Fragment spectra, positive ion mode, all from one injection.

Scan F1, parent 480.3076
top (over 60%):
339.289 [C21H39O3+]
high (25 to 60%):
62.061 [C2H8NO+]
mid (5 to 25%):
69.071 [C5H9+]	55.055 [C4H7+]	95.086 [C7H11+]	81.070 [C6H9+]	83.086 [C6H11+]	308.295 [C20H38NO+]	67.055 [C5H7+]	97.102 [C7H13+]	57.071 [C4H9+]	93.070 [C7H9+]	480.309 [C23H47NO7P+ precursor]	98.985 [H4O4P+]	121.101 [C9H13+]	155.010 [C3H8O5P+]
low (up to 5%):
462.298 [C23H45NO6P+ (H2O lost)]	109.101 [C8H13+]	57.034 [C3H5O+]	419.253	265.252	135.117	79.055	71.086	216.063	107.086	111.117
Best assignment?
LPE 18:1, C23H46NO7P, [M+H]+; lysophosphatidylethanolamine by its class-specific fragments. Retention time: 177 s.

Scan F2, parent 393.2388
top (over 60%):
155.010 [C3H8O5P+]
high (25 to 60%):
98.985 [H4O4P+]	57.071 [C4H9+]
mid (5 to 25%):
95.086 [C7H11+]	71.086 [C5H11+]	81.070 [C6H9+]	239.237 [C16H31O+]	85.102 [C6H13+]	67.055 [C5H7+]	109.102 [C8H13+]	83.086 [C6H11+]	69.071 [C5H9+]	55.055 [C4H7+]	123.117 [C9H15+]	97.102 [C7H13+]
low (up to 5%):
57.034 [C3H5O+]	137.132
What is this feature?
Ion formula C19H38O6P+; adduct and structure open. (p = 1.00). Retention time: 178 s.
Chance of each structure for C19H37O6P [M+H]+: CPA(16:0/0:0), CCCCCCCCCCCCCCCC(=O)OCC1COP(=O)(O)O1: 30% | other: 70%

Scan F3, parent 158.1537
top (over 60%):
158.154 [C9H20NO+ precursor]
high (25 to 60%):
102.092 [C5H12NO+ (C4H8 lost)]
mid (5 to 25%):
57.071 [C4H9+]
low (up to 5%):
112.076	113.060	95.086 [C7H11+ (C2H9NO lost)]	74.024	84.081	115.964	130.087	95.049	74.938	74.060	88.076	83.085	100.980	99.044
Best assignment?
Ion C9H20NO+, likely [M+H]+ of C9H19NO; structure open. (p = 0.94). Retention time: 179 s.

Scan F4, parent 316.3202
top (over 60%):
316.322 [C19H42NO2+ precursor]
high (25 to 60%):
106.087 [C4H12NO2+]	88.076 [C4H10NO+]
mid (5 to 25%):
70.066 [C4H8N+]	298.310	57.071 [C4H9+]	71.086 [C5H11+]	133.089	85.102 [C6H13+]
low (up to 5%):
55.055 [C4H7+]	146.097	116.107 [C6H14NO+]	268.299	83.086 [C6H11+]	60.045 [C2H6NO+]	134.118	231.009	81.070	58.066 [C3H8N+]
Which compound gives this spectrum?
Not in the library, but it fragments like 2,2'-(Tetradecylimino)diethanol (CCCCCCCCCCCCCCN(CCO)CCO) offset by +14.0157 = +CH2. So [M+H]+ of C19H41NO2. Likely change: one more CH2 (methylated form or homolog). The link is tentative. Retention time: 180 s.

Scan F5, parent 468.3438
top (over 60%):
62.061 [C2H8NO+]
high (25 to 60%):
425.302 [C21H46O6P+ (C2H5N lost)]	75.045 [C3H7O2+]	98.985 [H4O4P+]	57.071 [C4H9+]	71.086 [C5H11+]
mid (5 to 25%):
327.288	85.102 [C6H13+]	57.034 [C3H5O+]	327.325 [C21H43O2+]	184.074 [C5H15NO4P+]	468.340	155.010 [C3H8O5P+]	142.026 [C2H9NO4P+]	450.332	69.999	173.021 [C3H10O6P+]
low (up to 5%):
407.292 [C21H44O5P+ (C2H7NO lost)]	69.070 [C5H9+]	124.016 [C2H7NO3P+]	97.102	296.294	86.097	95.086	83.086	55.055	58.066	99.117
What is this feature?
Ion formula C23H51NO6P+; adduct and structure open. Class: Glycerophospholipids. (p = 1.00). Retention time: 182 s.

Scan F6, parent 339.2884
top (over 60%):
339.289 [C21H39O3+ precursor]
high (25 to 60%):
69.071 [C5H9+]
mid (5 to 25%):
55.055 [C4H7+]	83.086 [C6H11+]	95.086 [C7H11+]	81.070 [C6H9+]	67.055 [C5H7+]	57.034 [C3H5O+]	97.102 [C7H13+]	57.071 [C4H9+]	93.070 [C7H9+]	121.101 [C9H13+]	109.101 [C8H13+]	79.055 [C6H7+]	135.117 [C10H15+]	107.086 [C8H11+]
low (up to 5%):
71.086 [C5H11+]	265.252 [C18H33O+ (C3H6O2 lost)]	111.117 [C8H15+]	149.132 [C11H17+]	97.065 [C6H9O+]	123.117 [C9H15+]	85.102 [C6H13+]	310.310	247.242 [C18H31+ (C3H8O3 lost)]	111.081 [C7H11O+]	296.295	139.112
Which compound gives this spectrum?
Ion formula C21H39O3+; adduct and structure open. May be an in-source fragment. (p = 1.00). Retention time: 183 s.

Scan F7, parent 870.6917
top (over 60%):
184.073 [C5H15NO4P+]
high (25 to 60%):
86.097 [C5H12N+]
mid (5 to 25%):
125.000 [C2H6O4P+]
low (up to 5%):
870.700 [C50H97NO8P+ precursor]	98.985	71.074	104.107
Which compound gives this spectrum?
PC 42:2, C50H96NO8P, [M+H]+; phosphatidylcholine by its class-specific fragments. Retention time: 185 s.

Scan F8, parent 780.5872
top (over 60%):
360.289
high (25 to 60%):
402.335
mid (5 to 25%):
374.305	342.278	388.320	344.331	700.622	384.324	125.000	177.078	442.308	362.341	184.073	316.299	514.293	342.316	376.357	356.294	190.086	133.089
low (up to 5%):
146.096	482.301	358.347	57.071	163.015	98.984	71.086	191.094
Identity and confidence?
No annotation. Retention time: 187 s.

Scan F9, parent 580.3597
top (over 60%):
184.073 [C5H15NO4P+]	395.352 [C25H47O3+]	88.040 [C3H6NO2+]	104.107 [C5H14NO+]
high (25 to 60%):
98.985 [H4O4P+]	86.097 [C5H12N+]	106.050 [C3H8NO3+]	155.010 [C3H8O5P+]	95.086 [C7H11+]	57.071 [C4H9+]	125.000 [C2H6O4P+]
mid (5 to 25%):
69.071 [C5H9+]	81.070 [C6H9+]	55.055 [C4H7+]	83.086 [C6H11+]	439.334 [C26H48O3P+]	67.055 [C5H7+]	71.086 [C5H11+]	321.314	97.102 [C7H13+]	60.045 [C2H6NO+]	408.347 [C25H46NO3+]	60.082 [C3H10N+]	475.320 [C25H48O6P+]	71.050 [C4H7O+]	109.102 [C8H13+]	85.102 [C6H13+]	57.034 [C3H5O+]
Annotation?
Ion formula C28H55NO9P+; adduct and structure open. Class: Glycerophospholipids. (p = 1.00). Retention time: 188 s.

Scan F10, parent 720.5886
top (over 60%):
184.073 [C5H15NO4P+]
high (25 to 60%):
86.097 [C5H12N+]
mid (5 to 25%):
125.000 [C2H6O4P+]	282.279	579.527	60.081 [C3H10N+]
low (up to 5%):
57.071	71.074	87.045	71.086	98.985	720.589 [C40H83NO7P+ precursor]	81.070	341.304	67.055	104.107	95.086
Annotation?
Lipid: PC O-32:0 (C40H82NO7P, [M+H]+). Retention time: 188 s.

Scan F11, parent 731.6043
top (over 60%):
184.073 [C5H15NO4P+]
high (25 to 60%):
86.097 [C5H12N+]
mid (5 to 25%):
125.000 [C2H6O4P+]	60.081 [C3H10N+]
low (up to 5%):
98.985	71.074	104.107
What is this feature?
sphingomyelin; SM 36:1;O2; C41H83N2O6P; [M+H]+. Retention time: 189 s.

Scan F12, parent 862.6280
top (over 60%):
862.632 [C50H89NO8P+ precursor]
high (25 to 60%):
442.368 [C29H48NO2+]	184.073 [C5H15NO4P+]	424.356 [C22H51NO4P+]
mid (5 to 25%):
426.417	522.332	524.392	125.000 [C2H6O4P+]	764.653	86.097 [C5H12N+]	782.666 [C50H88NO5+ (HPO3 lost)]	444.382	146.096 [C10H12N+]	246.149 [C15H20NO2+]	458.359	596.372 [C32H55NO7P+]	444.426	81.070 [C6H9+]	98.985 [H4O4P+]	67.055 [C5H7+]	133.089	398.339	440.346	484.372	95.086 [C7H11+]
low (up to 5%):
71.086 [C5H11+]	69.071 [C5H9+]	400.397 [C28H50N+]
Identity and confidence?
PC 42:6, C50H88NO8P, [M+H]+; phosphatidylcholine by its class-specific fragments. Retention time: 189 s.

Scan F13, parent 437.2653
top (over 60%):
339.289	155.010 [C3H8O5P+]	98.985 [H4O4P+]
high (25 to 60%):
265.252	69.070	95.086 [C7H11+]	81.070 [C6H9+]
mid (5 to 25%):
55.055	83.086 [C6H11+]	67.055	97.102 [C7H13+]	121.102 [C9H13+]	109.101 [C8H13+]	57.034	93.070 [C7H9+]	135.117 [C10H15+]	57.071	247.242	419.257	107.086 [C8H11+]	79.055	71.086
low (up to 5%):
173.021 [C3H10O6P+]	149.132 [C11H17+]	123.117 [C9H15+]	111.117 [C8H15+]	97.065 [C6H9O+]	111.081 [C7H11O+]
What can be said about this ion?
LPA 18:1, C21H41O7P, [M+H]+ (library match). Class: lysophosphatidic acid. Retention time: 189 s.

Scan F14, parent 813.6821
top (over 60%):
184.073 [C5H15NO4P+]
high (25 to 60%):
86.097 [C5H12N+]
mid (5 to 25%):
125.000 [C2H6O4P+]	60.081 [C3H10N+]
low (up to 5%):
98.985	71.074	104.107
Annotation?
[M+H]+ of SM 42:2;O2, C47H93N2O6P (rule-based lipid annotation). Retention time: 191 s.

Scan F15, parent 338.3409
top (over 60%):
338.341 [C22H44NO+ precursor]
high (25 to 60%):
69.071 [C5H9+]	83.086 [C6H11+]	57.071 [C4H9+]	97.102 [C7H13+]
mid (5 to 25%):
55.055 [C4H7+]	321.315	95.086 [C7H11+]	81.070 [C6H9+]	71.086 [C5H11+]	303.304 [C22H39+ (H2O + NH3 lost)]	67.055 [C5H7+]	135.117 [C10H15+]	109.101 [C8H13+]	114.092 [C6H12NO+]	93.070 [C7H9+]	100.076 [C5H10NO+]	111.117 [C8H15+]	97.065 [C6H9O+]	149.132 [C11H17+]	121.101 [C9H13+]	107.086 [C8H11+]	111.081 [C7H11O+]	85.102 [C6H13+]	79.055 [C6H7+]	86.060 [C4H8NO+]	123.117 [C9H15+]
low (up to 5%):
128.107 [C7H14NO+]
Annotation?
Ion formula C22H44NO+; adduct and structure open. Class: Fatty Acyls. (p = 1.00). Retention time: 193 s.

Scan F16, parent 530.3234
top (over 60%):
389.304 [C25H41O3+]
high (25 to 60%):
67.055 [C5H7+]	473.492	91.055 [C7H7+]	81.070 [C6H9+]
mid (5 to 25%):
184.073 [C5H15NO4P+]	93.070 [C7H9+]	95.086 [C7H11+]	62.061 [C2H8NO+]	69.071 [C5H9+]	105.070 [C8H9+]	133.101 [C10H13+]	104.107 [C5H14NO+]	79.055 [C6H7+]	55.055 [C4H7+]	57.070 [C4H9+]	86.097 [C5H12N+]	530.324 [C27H49NO7P+ precursor]	83.086 [C6H11+]	72.045 [C3H6NO+]	125.000 [C2H6O4P+]	97.102 [C7H13+]	98.985 [H4O4P+]	117.070 [C9H9+]	109.101 [C8H13+]	121.102 [C9H13+]	119.086 [C9H11+]	512.313
Identity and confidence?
Ion formula C27H49NO7P+; adduct and structure open. Class: Glycerophospholipids. (p = 1.00). Retention time: 194 s.

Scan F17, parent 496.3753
top (over 60%):
184.073 [C5H15NO4P+]	62.061 [C2H8NO+]	104.107 [C5H14NO+]
high (25 to 60%):
58.066 [C3H8N+]	86.097 [C5H12N+]	453.333 [C23H50O6P+ (C2H5N lost)]	75.045 [C3H7O2+]	98.984 [H4O4P+]	57.071 [C4H9+]	125.000 [C2H6O4P+]	71.086 [C5H11+]
mid (5 to 25%):
85.102 [C6H13+]	60.081 [C3H10N+]	341.305 [C21H41O3+]	57.034 [C3H5O+]	355.357 [C23H47O2+]	355.319	155.010 [C3H8O5P+]	69.071 [C5H9+]	67.055 [C5H7+]	95.086 [C7H11+]	56.050 [C3H6N+]	173.021 [C3H10O6P+]	55.055 [C4H7+]	142.027 [C2H9NO4P+]	83.086 [C6H11+]	311.258	124.016 [C2H7NO3P+]
Annotation?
Ion formula C25H55NO6P+; adduct and structure open. Class: Glycerophospholipids. (p = 1.00). Retention time: 195 s.

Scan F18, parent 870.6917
top (over 60%):
184.073 [C5H15NO4P+]
high (25 to 60%):
86.097 [C5H12N+]
mid (5 to 25%):
125.000 [C2H6O4P+]
low (up to 5%):
870.700 [C50H97NO8P+ precursor]	71.074	98.984
Best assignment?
[M+H]+ of PC 42:2, C50H96NO8P (rule-based lipid annotation). Retention time: 195 s.

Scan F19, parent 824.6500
top (over 60%):
184.073 [C5H15NO4P+]	386.377
high (25 to 60%):
403.338 [C30H43+]	404.389 [C27H50NO+]	484.356 [C27H51NO4P+]	125.000 [C2H6O4P+]	86.097 [C5H12N+]	402.334	404.342
mid (5 to 25%):
342.315	440.292	360.363 [C25H46N+]	146.097 [C10H12N+]	385.325	388.319	387.382	95.086 [C7H11+]	360.325	67.055 [C5H7+]	81.070 [C6H9+]	744.644 [C47H87NO3P+ (CH4O4 lost)]	133.089	71.086 [C5H11+]	726.633	431.370 [C32H47+]	98.984 [H4O4P+]	414.411 [C29H52N+]	60.081 [C3H10N+]
Identity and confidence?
ether phosphatidylcholine; PC O-40:4; C48H90NO7P; [M+H]+. Retention time: 196 s.

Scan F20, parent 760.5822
top (over 60%):
184.073 [C5H15NO4P+]
high (25 to 60%):
86.097 [C5H12N+]
mid (5 to 25%):
125.000 [C2H6O4P+]	60.081 [C3H10N+]
low (up to 5%):
71.074	98.985	185.077	104.107
Identity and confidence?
phosphatidylcholine; PC 34:1; C42H82NO8P; [M+H]+. Sum composition; the individual chains are not resolved. Retention time: 197 s.

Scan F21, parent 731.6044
top (over 60%):
184.073 [C5H15NO4P+]
high (25 to 60%):
86.097 [C5H12N+]
mid (5 to 25%):
125.000 [C2H6O4P+]	60.081 [C3H10N+]
low (up to 5%):
98.985	71.074	104.107
What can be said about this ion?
sphingomyelin; SM 36:1;O2; C41H83N2O6P; [M+H]+. Retention time: 199 s.

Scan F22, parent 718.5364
top (over 60%):
577.518 [C37H69O4+]
mid (5 to 25%):
57.071 [C4H9+]	184.073 [C5H15NO4P+]	95.086 [C7H11+]	81.070 [C6H9+]	67.055 [C5H7+]	69.071 [C5H9+]	71.086 [C5H11+]	55.055 [C4H7+]	83.086 [C6H11+]	109.102 [C8H13+]	85.102 [C6H13+]	97.102 [C7H13+]	93.070 [C7H9+]	86.097 [C5H12N+]	125.000 [C2H6O4P+]	79.055 [C6H7+]	121.101 [C9H13+]	282.279 [C18H36NO+]
low (up to 5%):
563.540 [C37H71O3+]	135.117	308.295	107.086	123.117	58.066	111.117	339.288
What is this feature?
Ion formula C39H77NO8P+; adduct and structure open. Class: Glycerophospholipids. (p = 1.00). Retention time: 201 s.

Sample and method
Mass spectrometer: Q Exactive Plus
Run type: blank
Method: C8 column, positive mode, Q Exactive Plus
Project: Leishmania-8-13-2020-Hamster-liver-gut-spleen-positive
